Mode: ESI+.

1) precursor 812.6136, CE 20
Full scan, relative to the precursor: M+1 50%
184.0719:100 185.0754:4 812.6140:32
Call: phosphatidylcholine; PC 38:3; C46H86NO8P; [M+H]+. Sum composition; the individual chains are not resolved. tR 291 s.

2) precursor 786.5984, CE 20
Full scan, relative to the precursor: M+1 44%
184.0732:100[C5H15NO4P+] 185.0755:5 786.5992:25[C44H85NO8P+ precursor]
Call: Ion formula C44H85NO8P+; adduct and structure open. Likely class: Glycerophospholipids. tR 292 s.

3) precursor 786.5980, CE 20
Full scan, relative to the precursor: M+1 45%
184.0466:3 184.0730:100[C5H15NO4P+] 185.0716:4 185.0796:2 786.5927:20[C44H85NO8P+ precursor]
Call: [M+H]+ of PC 36:2, C44H84NO8P (rule-based lipid annotation). Only the total of carbons and double bonds is known. tR 293 s.

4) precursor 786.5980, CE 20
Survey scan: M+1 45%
184.0732:100[C5H15NO4P+] 185.0695:3 185.0787:5 786.5945:19[C44H85NO8P+ precursor]
Call: Ion formula C44H85NO8P+; adduct and structure open. Likely class: Glycerophospholipids. tR 294 s.

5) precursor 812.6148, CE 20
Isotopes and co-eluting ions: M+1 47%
125.0006:4[C2H6O4P+] 184.0734:100[C5H15NO4P+] 185.0790:4 188.8704:2 812.6268:15
Call: Level 3: PC 38:3 | C46H86NO8P | [M+H]+. Sum composition; the individual chains are not resolved. tR 294 s.

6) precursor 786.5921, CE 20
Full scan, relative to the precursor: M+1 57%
184.0740:100[C5H15NO4P+] 185.0744:7
Call: Ion formula C44H85NO8P+; adduct and structure open. Likely class: Glycerophospholipids. tR 295 s.

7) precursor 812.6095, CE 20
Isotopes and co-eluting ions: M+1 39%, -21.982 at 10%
104.1029:3 184.0731:100[C5H15NO4P+] 185.0704:3 185.0825:2 217.9094:2 341.0902:3 812.6142:14[C46H87NO8P+ precursor]
Call: PC 38:3, C46H86NO8P, [M+H]+; phosphatidylcholine by its class-specific fragments. Only the total of carbons and double bonds is known. tR 296 s.

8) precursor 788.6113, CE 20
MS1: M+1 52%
184.0730:100[C5H15NO4P+] 185.0798:7 678.6344:3 788.6113:18[C44H87NO8P+ precursor]
Call: Level 3: PC 36:1 | C44H86NO8P | [M+H]+. tR 297 s.

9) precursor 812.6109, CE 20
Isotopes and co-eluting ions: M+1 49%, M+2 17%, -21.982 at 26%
184.0741:100[C5H15NO4P+] 185.0789:7 812.6135:38[C46H87NO8P+ precursor]
Call: Ion C46H87NO8P+, likely [M+H]+ of C46H86NO8P; structure open. Likely class: Glycerophospholipids. tR 297 s.

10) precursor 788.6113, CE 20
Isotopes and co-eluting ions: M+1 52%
184.0477:4 184.0733:100[C5H15NO4P+] 185.0782:9 788.6097:21[C44H87NO8P+ precursor]
Call: Lipid: PC 36:1 (C44H86NO8P, [M+H]+). tR 297 s.

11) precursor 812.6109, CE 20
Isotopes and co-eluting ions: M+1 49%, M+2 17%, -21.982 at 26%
184.0496:2 184.0743:100[C5H15NO4P+] 186.8650:7 812.6019:24
Call: [M+H]+ of PC 38:3, C46H86NO8P (rule-based lipid annotation). Only the total of carbons and double bonds is known. tR 298 s.

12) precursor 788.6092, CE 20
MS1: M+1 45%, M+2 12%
184.0739:100[C5H15NO4P+] 185.0695:3 185.0795:5 788.6085:21[C44H87NO8P+ precursor]
Call: PC 36:1, C44H86NO8P, [M+H]+; phosphatidylcholine by its class-specific fragments. Sum composition; the individual chains are not resolved. tR 299 s.

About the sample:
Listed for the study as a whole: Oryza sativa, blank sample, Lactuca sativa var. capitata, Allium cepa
MS platform: Waters Xevo G2 Q-Tof
Run details: tissue: leaf, stem; organism: Cucumis melo; growth med: soil (promix and vermiculite); cultivar: Katsura ooshirouri
Data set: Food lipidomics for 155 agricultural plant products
